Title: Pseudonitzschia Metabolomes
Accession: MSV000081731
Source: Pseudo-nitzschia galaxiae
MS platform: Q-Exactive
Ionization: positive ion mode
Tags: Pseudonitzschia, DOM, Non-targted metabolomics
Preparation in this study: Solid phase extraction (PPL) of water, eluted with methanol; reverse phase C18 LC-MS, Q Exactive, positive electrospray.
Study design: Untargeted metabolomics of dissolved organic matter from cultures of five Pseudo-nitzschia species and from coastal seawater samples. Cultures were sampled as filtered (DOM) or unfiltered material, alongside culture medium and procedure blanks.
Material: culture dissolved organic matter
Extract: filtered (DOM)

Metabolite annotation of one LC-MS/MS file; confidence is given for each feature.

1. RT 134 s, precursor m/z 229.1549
[116.0708, 100] <C5H10NO2+>
[86.0966, 63] <C5H12N+>
[229.1546, 43] <C11H21N2O3+ precursor>
[212.1285, 36] <C11H18NO3+>
[85.0649, 26] <C5H9O+>
[84.0810, 17] <C5H10N+>
[184.1334, 11] <C10H18NO2+>
[100.0760, 9] <C5H10NO+>
[137.0596, 7] <C8H9O2+>
[165.0914, 6] <C10H13O2+>
[111.0443, 5] <C6H7O2+>
[165.0553, 5]
[109.0649, 3]
[151.0390, 3]
[197.0928, 3]
[128.0705, 3]
[123.0804, 2]
[151.0757, 2]
[95.0492, 2]
ID: C11H21N2O3+; most likely C11H20N2O3 as [M+H]+. No structure assigned.

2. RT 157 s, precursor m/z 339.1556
[303.1333, 100] <C16H19N2O4+>
[164.0710, 93] <C9H10NO2+>
[339.1560, 89] <C16H23N2O6+ precursor>
[321.1448, 83] <C16H21N2O5+>
[166.0864, 60] <C9H12NO2+>
[152.0708, 57] <C8H10NO2+>
[110.0603, 37] <C6H8NO+>
[138.0550, 35] <C7H8NO2+>
[136.0761, 31] <C8H10NO+>
[321.1056, 25]
[322.1282, 20] <C16H20NO6+>
[134.0599, 20] <C8H8NO+>
[156.0665, 19] <C7H10NO3+>
[182.0813, 19] <C9H12NO3+>
[184.0971, 15] <C9H14NO3+>
[150.0549, 14] <C8H8NO2+>
[124.0761, 13] <C7H10NO+>
[285.1238, 12] <C16H17N2O3+>
[304.1170, 10]
[307.1248, 8]
[303.0988, 7]
[122.0604, 7] <C7H8NO+>
[293.1116, 6]
[168.0657, 6] <C8H10NO3+>
[259.1446, 6] <C15H19N2O2+>
[293.1474, 6]
[234.1125, 6] <C13H16NO3+>
[203.1070, 5] <C13H15O2+>
[275.0964, 5]
[137.0599, 5] <C8H9O2+>
[173.0965, 5] <C12H13O+>
[275.1381, 5]
[140.0705, 5] <C7H10NO2+>
[229.0862, 5] <C14H13O3+>
[276.1237, 4] <C15H18NO4+>
[215.0694, 4]
ID: The ion is C16H23N2O6+.

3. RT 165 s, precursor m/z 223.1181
[117.0548, 100] <C5H9O3+>
[87.0442, 6] <C4H7O2+>
[149.0238, 6]
[177.0909, 5]
[89.0600, 5] <C4H9O2+>
[155.0709, 4] <C8H11O3+>
[163.0967, 4] <C7H15O4+>
[205.1358, 3]
[103.0393, 3]
[163.0763, 3]
[127.0758, 3]
[141.0549, 3]
[149.0964, 3]
[176.9815, 2]
[177.0549, 2]
[135.0806, 2]
[103.0755, 2]
[95.0494, 2]
[159.0810, 2]
ID: C9H19O6+; most likely C9H18O6 as [M+H]+. No structure assigned.

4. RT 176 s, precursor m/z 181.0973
[163.0869, 100] <C9H11N2O+>
[181.0974, 32] <C9H13N2O2+ precursor>
[122.0602, 28] <C7H8NO+>
[136.0759, 24] <C8H10NO+>
[164.0708, 13] <C9H10NO2+>
[121.0843, 9]
[135.0918, 5] <C8H11N2+>
[153.1025, 5] <C8H13N2O+>
[94.0653, 2]
[120.0810, 2]
[123.0805, 2]
[108.0808, 2]
[135.0806, 2]
ID: The ion is C9H13N2O2+.

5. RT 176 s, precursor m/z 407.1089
[327.0976, 100] <C17H15N2O5+>
[299.1025, 86] <C16H15N2O4+>
[271.1082, 45] <C15H15N2O3+>
[345.1087, 43] <C17H17N2O6+>
[389.0947, 39]
[215.0820, 24] <C12H11N2O2+>
[199.0869, 22] <C12H11N2O+>
[243.0774, 18] <C13H11N2O3+>
[361.1025, 17] <C17H17N2O7+>
[227.0822, 14] <C13H11N2O2+>
[273.0864, 9] <C14H13N2O4+>
[261.1308, 9]
[245.0926, 8] <C13H13N2O3+>
[281.0912, 8]
[253.0968, 8] <C15H13N2O2+>
[297.0875, 8] <C16H13N2O4+>
[168.0660, 7] <C8H10NO3+>
[243.1130, 7] <C14H15N2O2+>
[317.1139, 4] <C16H17N2O5+>
[271.0744, 4]
[229.0611, 4] <C12H9N2O3+>
[315.0968, 3]
[269.0924, 3]
[283.1067, 3]
[255.1136, 3]
[257.0908, 3]
[371.1182, 2]
[122.0722, 2]
[343.1256, 2]
[108.0450, 2]
[177.0927, 2]
[240.0879, 2]
[229.1214, 2]
[253.0584, 2]
[363.1518, 2]
[309.0865, 2]
ID: C18H19N2O9+; most likely C18H18N2O9 as [M+H]+. No structure assigned.

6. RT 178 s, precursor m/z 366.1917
[366.1920, 100] <C19H28NO6+ precursor>
[124.0759, 17] <C7H10NO+>
[155.0706, 14] <C8H11O3+>
[348.1817, 7] <C19H26NO5+>
[334.1675, 6]
[137.0602, 2] <C8H9O2+>
[95.0495, 2] <C6H7O+>
[348.1111, 2]
[147.0806, 1] <C10H11O+>
[189.0916, 1] <C12H13O2+>
[330.1021, 1]
[306.1701, 1] <C17H24NO4+>
[109.0653, 1] <C7H9O+>
[83.0496, 1] <C5H7O+>
[91.0543, 1] <C7H7+>
[161.0966, 1] <C11H13O+>
[320.1146, 1]
[111.0440, 1] <C6H7O2+>
[165.0918, 1] <C10H13O2+>
[174.1120, 1]
[322.1996, 1]
[93.0703, 1]
[116.8532, 1]
[105.0701, 1]
[248.1376, 1]
ID: Best ion formula, uncertain: C19H28NO6+.

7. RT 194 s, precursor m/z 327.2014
[89.0599, 100] <C4H9O2+>
[133.0861, 57] <C6H13O3+>
[177.1126, 10] <C8H17O4+>
[327.2024, 7] <C14H31O8+ precursor>
[87.0442, 3]
[107.0703, 3]
[283.1741, 2]
ID: The ion is C14H31O8+. Likely class: Organooxygen compounds.

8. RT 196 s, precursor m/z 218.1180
[218.1181, 100] <C13H16NO2+ precursor>
[200.1075, 12] <C13H14NO+>
[149.0838, 12] <C9H11NO+•>
[145.0844, 7]
[190.1228, 6] <C12H16NO+>
[183.1019, 6]
[148.0760, 5] <C9H10NO+>
[160.0760, 4] <C10H10NO+>
[165.0914, 3] <C10H13O2+>
[176.0706, 3] <C10H10NO2+>
[172.1118, 3] <C12H14N+>
[155.1068, 2]
[199.9536, 2]
[144.0806, 2] <C10H10N+>
[99.0441, 2] <C5H7O2+>
[83.0494, 2] <C5H7O+>
[109.0649, 2] <C7H9O+>
[159.0557, 1]
[95.0855, 1] <C7H11+>
[190.0867, 1] <C11H12NO2+>
[84.0445, 1] <C4H6NO+>
[158.0967, 1] <C11H12N+>
[154.0503, 1]
[123.0808, 1] <C8H11O+>
[186.0763, 1]
[127.0755, 1] <C7H11O2+>
[176.9721, 1]
[126.0549, 1] <C6H8NO2+>
[194.9443, 1]
[200.0354, 1]
[174.0920, 1] <C11H12NO+>
[176.0838, 1]
[172.0759, 1] <C11H10NO+>
[158.0817, 1]
[95.0491, 1] <C6H7O+>
[201.1126, 1]
ID: The ion is C13H16NO2+.

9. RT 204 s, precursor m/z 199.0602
[139.0392, 100] <C7H7O3+>
[185.0448, 28] <C8H9O5+>
[83.0494, 21] <C5H7O+>
[111.0443, 20] <C6H7O2+>
[153.0549, 17] <C8H9O3+>
[125.0027, 14]
[167.0342, 13] <C8H7O4+>
[93.0337, 11] <C6H5O+>
[125.0600, 10] <C7H9O2+>
[95.0493, 7] <C6H7O+>
[158.0033, 5]
[135.0806, 5]
[106.9920, 5]
[123.0806, 4]
[97.0650, 4]
[176.0134, 4]
[121.0651, 3]
[181.0865, 3]
[93.0701, 3]
[139.0751, 3]
[163.0757, 3]
[153.0915, 3]
[127.0754, 2]
[107.0854, 2]
[199.0610, 2] <C9H11O5+ precursor>
[97.0078, 2]
[121.1012, 2]
[79.0545, 2]
ID: The ion is C9H11O5+.

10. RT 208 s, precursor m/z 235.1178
[173.0812, 100] <C8H13O4+>
[155.0705, 59] <C8H11O3+>
[111.0442, 51] <C6H7O2+>
[217.1076, 51] <C10H17O5+>
[101.0599, 35] <C5H9O2+>
[129.0548, 30] <C6H9O3+>
[83.0494, 13] <C5H7O+>
[147.0654, 10] <C6H11O4+>
[203.1182, 8]
[199.0968, 7] <C10H15O4+>
[89.0599, 7] <C4H9O2+>
[107.0704, 5] <C4H11O3+>
[217.1328, 4]
[127.0756, 2]
ID: The ion is C10H19O6+.

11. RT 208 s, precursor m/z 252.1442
[217.1075, 100] <C10H17O5+>
[173.0811, 85] <C8H13O4+>
[155.0705, 37] <C8H11O3+>
[111.0442, 31] <C6H7O2+>
[129.0547, 18] <C6H9O3+>
[101.0598, 17] <C5H9O2+>
[147.0654, 9] <C6H11O4+>
[199.0967, 7] <C10H15O4+>
[83.0493, 5] <C5H7O+>
[107.0704, 5] <C4H11O3+>
[89.0598, 5] <C4H9O2+>
[235.1177, 2]
ID: The ion is C10H22NO6+.

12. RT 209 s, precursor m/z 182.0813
[154.0864, 100] <C8H12NO2+>
[182.0814, 79] <C9H12NO3+ precursor>
[81.0701, 24] <C6H9+>
[136.0758, 17] <C8H10NO+>
[141.0547, 7] <C7H9O3+>
[140.0343, 7] <C6H6NO3+>
[113.0598, 6] <C6H9O2+>
[95.0492, 4] <C6H7O+>
ID: The ion is C9H12NO3+.
